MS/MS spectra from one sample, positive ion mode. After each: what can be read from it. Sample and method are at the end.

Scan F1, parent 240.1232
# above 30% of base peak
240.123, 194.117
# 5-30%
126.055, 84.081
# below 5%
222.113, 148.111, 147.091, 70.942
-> C12H18NO4+; most likely C12H17NO4 as [M+H]+. No structure assigned. Likely class: Carboxylic acids and derivatives. Confidence 0.99. Eluted at 2.3 min.
Fragment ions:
  240.123 precursor
  222.113 C12H16NO3+ (H2O lost)
  194.117 C11H16NO2+ (CH2O2 lost)
  126.055 C6H8NO2+
  84.081 C5H10N+

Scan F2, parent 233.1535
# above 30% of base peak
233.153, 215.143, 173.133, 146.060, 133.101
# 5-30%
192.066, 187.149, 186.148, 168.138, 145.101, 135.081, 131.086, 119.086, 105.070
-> Ion formula C15H21O2+; adduct and structure open. Confidence 1.00. Eluted at 2.4 min.
Fragment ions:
  233.153 precursor
  215.143 C15H19O+ (H2O lost)
  187.149 C14H19+ (CH2O2 lost)
  173.133 C13H17+ (C2H4O2 lost)
  145.101 C11H13+ (C4H8O2 lost)
  135.081 C9H11O+ (C6H10O lost)
  133.101 C10H13+
  131.086 C10H11+
  119.086 C9H11+
  105.070 C8H9+

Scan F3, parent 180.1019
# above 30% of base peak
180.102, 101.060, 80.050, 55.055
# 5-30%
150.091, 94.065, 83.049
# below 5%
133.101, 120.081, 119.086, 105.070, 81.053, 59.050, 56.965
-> Ion formula C10H14NO2+; adduct and structure open. Confidence 1.00. Eluted at 2.4 min.
Fragment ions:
  180.102 precursor
  150.091 C9H12NO+ (CH2O lost)
  120.081 C8H10N+ (C2H4O2 lost)
  119.086 C9H11+ (CH3NO2 lost)
  101.060 C5H9O2+ (C5H5N lost)
  94.065 C6H8N+ (C4H6O2 lost)
  83.049 C5H7O+ (C5H7NO lost)
  80.050 C5H6N+
  59.050 C3H7O+
  55.055 C4H7+
Ranked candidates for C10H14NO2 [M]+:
  carboxybutylpyridinium, O=C(O)CCCC[n+]1ccccc1, p=29%
  not listed, p=71%

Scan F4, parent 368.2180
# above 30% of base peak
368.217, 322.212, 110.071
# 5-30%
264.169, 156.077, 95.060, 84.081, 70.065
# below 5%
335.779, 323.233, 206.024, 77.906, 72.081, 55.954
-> C18H30N3O5+; most likely C18H29N3O5 as [M+H]+. No structure assigned. Confidence 0.93. Eluted at 2.4 min.
Fragment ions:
  368.217 precursor
  322.212 C17H28N3O3+ (CH2O2 lost)
  156.077 C6H10N3O2+
  110.071 C5H8N3+
  95.060 C5H7N2+
  84.081 C5H10N+
  72.081 C4H10N+
  70.065 C4H8N+
Ranked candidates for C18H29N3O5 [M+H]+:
  O=C(O)CCCCCCCCCCC(=O)NC(Cc1cnc[nH]1)C(=O)O (in silico), p=21%
  not listed, p=79%

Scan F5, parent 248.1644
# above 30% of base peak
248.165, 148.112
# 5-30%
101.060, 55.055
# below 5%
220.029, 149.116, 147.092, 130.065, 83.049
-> Ion formula C15H22NO2+; adduct and structure open. Confidence 1.00. Eluted at 2.4 min.
Fragment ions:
  248.165 precursor
  148.112 C10H14N+
  130.065 C9H8N+
  101.060 C5H9O2+
  83.049 C5H7O+
  55.055 C4H7+

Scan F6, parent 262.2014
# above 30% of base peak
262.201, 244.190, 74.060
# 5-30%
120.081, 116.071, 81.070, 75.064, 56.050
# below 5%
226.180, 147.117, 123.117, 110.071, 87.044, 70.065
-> C13H28NO4+; most likely C13H27NO4 as [M+H]+. No structure assigned. Confidence 0.85. Eluted at 2.4 min.
Fragment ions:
  262.201 precursor
  244.190 C13H26NO3+ (H2O lost)
  226.180 C13H24NO2+ (2 H2O lost)
  120.081 C8H10N+
  116.071 C5H10NO2+
  81.070 C6H9+
  74.060 C3H8NO+
  70.065 C4H8N+
  56.050 C3H6N+

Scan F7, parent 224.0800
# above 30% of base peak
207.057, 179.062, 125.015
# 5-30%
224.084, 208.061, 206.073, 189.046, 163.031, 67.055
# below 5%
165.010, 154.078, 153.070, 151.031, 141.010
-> No confident match or formula. Eluted at 2.5 min.

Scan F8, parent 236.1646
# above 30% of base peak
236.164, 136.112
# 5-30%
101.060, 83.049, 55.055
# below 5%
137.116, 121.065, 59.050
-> Ion formula C14H22NO2+; adduct and structure open. Confidence 1.00. Eluted at 2.5 min.
Fragment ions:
  236.164 precursor
  136.112 C9H14N+
  101.060 C5H9O2+
  83.049 C5H7O+
  55.055 C4H7+

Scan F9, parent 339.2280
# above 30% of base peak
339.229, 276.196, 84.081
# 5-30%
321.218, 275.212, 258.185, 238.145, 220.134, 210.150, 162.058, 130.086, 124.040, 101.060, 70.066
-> Tentative composition C18H31N2O4+. Confidence 0.64. Eluted at 2.5 min.
Fragment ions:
  339.229 precursor
  321.218 C18H29N2O3+ (H2O lost)
  276.196 C17H26NO2+ (CH5NO2 lost)
  275.212 C17H27N2O+ (CH2O2 + H2O lost)
  258.185 C17H24NO+ (CH7NO3 lost)
  238.145 C13H20NO3+
  220.134 C13H18NO2+
  210.150 C12H20NO2+
  130.086 C6H12NO2+
  124.040 C6H6NO2+
  101.060 C5H9O2+
  84.081 C5H10N+
  70.066 C4H8N+
Ranked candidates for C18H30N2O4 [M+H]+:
  NC(CCCCn1cccc1CCCCCCCC(=O)O)C(=O)O (in silico), p=16%
  not listed, p=84%

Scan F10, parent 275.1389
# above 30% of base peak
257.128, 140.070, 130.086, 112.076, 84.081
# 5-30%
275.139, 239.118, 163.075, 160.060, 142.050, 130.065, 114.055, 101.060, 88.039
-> C15H19N2O3+; most likely C15H18N2O3 as [M+H]+. No structure assigned. Confidence 0.95. Eluted at 2.5 min.
Fragment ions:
  275.139 precursor
  257.128 C15H17N2O2+ (H2O lost)
  239.118 C15H15N2O+ (2 H2O lost)
  163.075 C10H11O2+
  142.050 C6H8NO3+
  140.070 C7H10NO2+
  130.086 C6H12NO2+
  130.065 C9H8N+
  114.055 C5H8NO2+
  112.076 C6H10NO+
  101.060 C5H9O2+
  88.039 C3H6NO2+
  84.081 C5H10N+
Ranked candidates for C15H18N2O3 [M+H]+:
  O=C(O)CCCCNCC(=O)c1c[nH]c2ccccc12 (in silico), p=10%
  not listed, p=90%

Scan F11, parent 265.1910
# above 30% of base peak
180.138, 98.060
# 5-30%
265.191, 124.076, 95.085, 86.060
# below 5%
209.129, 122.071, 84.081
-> Ion formula C15H25N2O2+; adduct and structure open. Confidence 0.99. Eluted at 2.5 min.
Fragment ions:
  265.191 precursor
  180.138 C11H18NO+ (C4H7NO lost)
  124.076 C7H10NO+
  98.060 C5H8NO+
  95.085 C7H11+
  86.060 C4H8NO+

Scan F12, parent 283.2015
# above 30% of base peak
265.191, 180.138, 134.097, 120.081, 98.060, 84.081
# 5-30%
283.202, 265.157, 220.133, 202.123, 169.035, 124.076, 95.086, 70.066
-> Ion formula C15H27N2O3+; adduct and structure open. Confidence 0.93. Eluted at 2.5 min.
Fragment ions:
  283.202 precursor
  265.191 C15H25N2O2+ (H2O lost)
  220.133 C13H18NO2+ (C2H9NO lost)
  202.123 C13H16NO+ (C2H11NO2 lost)
  180.138 C11H18NO+
  134.097 C9H12N+
  124.076 C7H10NO+
  120.081 C8H10N+
  98.060 C5H8NO+
  95.086 C7H11+
  84.081 C5H10N+
  70.066 C4H8N+

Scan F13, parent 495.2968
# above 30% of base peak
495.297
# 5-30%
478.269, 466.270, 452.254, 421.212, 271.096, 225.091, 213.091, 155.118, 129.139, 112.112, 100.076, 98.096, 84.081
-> C28H39N4O4+; most likely C28H38N4O4 as [M+H]+. No structure assigned. Likely class: Macrolactams. Confidence 0.99. Eluted at 2.5 min.
Fragment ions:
  495.297 precursor
  478.269 C28H36N3O4+ (NH3 lost)
  466.270 C27H36N3O4+ (CH3N lost)
  452.254 C26H34N3O4+ (C2H5N lost)
  421.212 C25H29N2O4+ (C3H10N2 lost)
  271.096 C16H15O4+
  225.091 C15H13O2+
  213.091 C14H13O2+
  155.118 C8H15N2O+
  129.139 C7H17N2+
  112.112 C7H14N+
  100.076 C5H10NO+
  98.096 C6H12N+
  84.081 C5H10N+
Ranked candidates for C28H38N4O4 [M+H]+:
  O=C1CC2NCCCNCCCCN(CCCN1)C(=O)CCc1ccc(O)c(c1)Oc1ccc2cc1 (in silico), p=18%
  not listed, p=82%

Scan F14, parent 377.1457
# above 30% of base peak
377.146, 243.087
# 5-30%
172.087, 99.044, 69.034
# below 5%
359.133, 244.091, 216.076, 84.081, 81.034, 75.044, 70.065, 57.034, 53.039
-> Putatively Riboflavin (C17H20N4O6, [M+H]+): OC(CO)C(O)C(O)Cn1c2nc(=O)[nH]c(=O)c-2nc2cc(C)c(C)cc21. (Organoheterocyclic compounds > Pteridines and derivatives). Eluted at 2.5 min.
Fragment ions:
  377.146 precursor
  359.133 C17H19N4O5+ (H2O lost)
  216.076 C11H10N3O2+
  172.087 C10H10N3+
  99.044 C5H7O2+
  81.034 C5H5O+
  75.044 C3H7O2+
  69.034 C4H5O+
  57.034 C3H5O+
  53.039 C4H5+

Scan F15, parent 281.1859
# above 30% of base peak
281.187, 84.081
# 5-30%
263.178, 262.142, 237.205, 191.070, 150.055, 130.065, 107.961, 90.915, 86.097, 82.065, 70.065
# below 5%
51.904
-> Ion formula C15H25N2O3+; adduct and structure open. Confidence 0.91. Eluted at 2.6 min.
Fragment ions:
  281.187 precursor
  150.055 C8H8NO2+
  130.065 C9H8N+
  86.097 C5H12N+
  84.081 C5H10N+
  82.065 C5H8N+
  70.065 C4H8N+

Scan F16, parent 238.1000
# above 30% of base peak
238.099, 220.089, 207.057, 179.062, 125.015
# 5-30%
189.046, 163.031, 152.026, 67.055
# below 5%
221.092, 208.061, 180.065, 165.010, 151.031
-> [M+H]+, C13H16ClNO, CNC1(c2ccccc2Cl)CCCCC1=O, Ketamine [level 2]. Belongs to Benzenoids > Benzene and substituted derivatives. Eluted at 2.6 min.
Fragment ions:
  238.099 precursor
  220.089 C13H15ClN+ (H2O lost)
  207.057 C12H12ClO+ (CH5N lost)
  189.046 C12H10Cl+ (CH7NO lost)
  179.062 C11H12Cl+ (C2H5NO lost)
  165.010 C9H6ClO+ (C4H11N lost)
  163.031 C10H8Cl+ (C3H9NO lost)
  152.026 C8H7ClN+ (C5H10O lost)
  151.031 C9H8Cl+ (C4H9NO lost)
  125.015 C7H6Cl+ chlorobenzyl
  67.055 C5H7+

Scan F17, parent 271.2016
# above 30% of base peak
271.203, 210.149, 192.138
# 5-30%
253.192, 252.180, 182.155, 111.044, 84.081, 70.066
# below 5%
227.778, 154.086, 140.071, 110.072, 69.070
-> Tentative composition C14H27N2O3+. Confidence 0.50. Eluted at 2.6 min.
Fragment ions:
  271.203 precursor
  253.192 C14H25N2O2+ (H2O lost)
  210.149 C12H20NO2+ (C2H7NO lost)
  192.138 C12H18NO+ (C2H9NO2 lost)
  154.086 C8H12NO2+
  140.071 C7H10NO2+
  111.044 C6H7O2+
  84.081 C5H10N+
  70.066 C4H8N+
  69.070 C5H9+

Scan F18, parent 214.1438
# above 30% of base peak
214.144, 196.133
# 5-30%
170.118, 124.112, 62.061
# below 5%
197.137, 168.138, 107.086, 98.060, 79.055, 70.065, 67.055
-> Ion formula C11H20NO3+; adduct and structure open. Confidence 0.99. Eluted at 2.6 min.
Fragment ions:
  214.144 precursor
  196.133 C11H18NO2+ (H2O lost)
  170.118 C9H16NO2+ (C2H4O lost)
  168.138 C10H18NO+ (CH2O2 lost)
  124.112 C8H14N+ (C3H6O3 lost)
  107.086 C8H11+
  62.061 C2H8NO+

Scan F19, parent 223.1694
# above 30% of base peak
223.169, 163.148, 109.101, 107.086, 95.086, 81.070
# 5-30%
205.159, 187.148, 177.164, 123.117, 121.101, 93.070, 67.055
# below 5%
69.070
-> Ion formula C14H23O2+; adduct and structure open. Confidence 1.00. Eluted at 2.6 min.
Fragment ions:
  223.169 precursor
  205.159 C14H21O+ (H2O lost)
  187.148 C14H19+ (2 H2O lost)
  177.164 C13H21+ (CH2O2 lost)
  163.148 C12H19+ (C2H4O2 lost)
  123.117 C9H15+
  121.101 C9H13+
  109.101 C8H13+
  107.086 C8H11+
  95.086 C7H11+
  93.070 C7H9+
  81.070 C6H9+
  69.070 C5H9+
  67.055 C5H7+

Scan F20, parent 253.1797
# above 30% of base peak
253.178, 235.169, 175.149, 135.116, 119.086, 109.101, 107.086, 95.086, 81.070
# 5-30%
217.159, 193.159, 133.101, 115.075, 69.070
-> C15H25O3+; most likely C15H24O3 as [M+H]+. No structure assigned. Confidence 0.73. Eluted at 2.6 min.
Fragment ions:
  253.178 precursor
  235.169 C15H23O2+ (H2O lost)
  217.159 C15H21O+ (2 H2O lost)
  193.159 C13H21O+ (C2H4O2 lost)
  175.149 C13H19+ (C2H6O3 lost)
  135.116 C10H15+
  133.101 C10H13+
  119.086 C9H11+
  115.075 C6H11O2+
  109.101 C8H13+
  107.086 C8H11+
  95.086 C7H11+
  81.070 C6H9+
  69.070 C5H9+

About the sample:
Source: Mus musculus
Mass spectrometer: Q Exactive
Latitude and longitude as deposited: 42.06 N, 87.67 W
Material: stool
Sleep: sleep deprivation
Method: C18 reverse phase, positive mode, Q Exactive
Strain: C57BL/6N
Time: surgery
Extract: methanol-water (1:1)
Treatment: MV
Dataset: ONR Primary - Stool
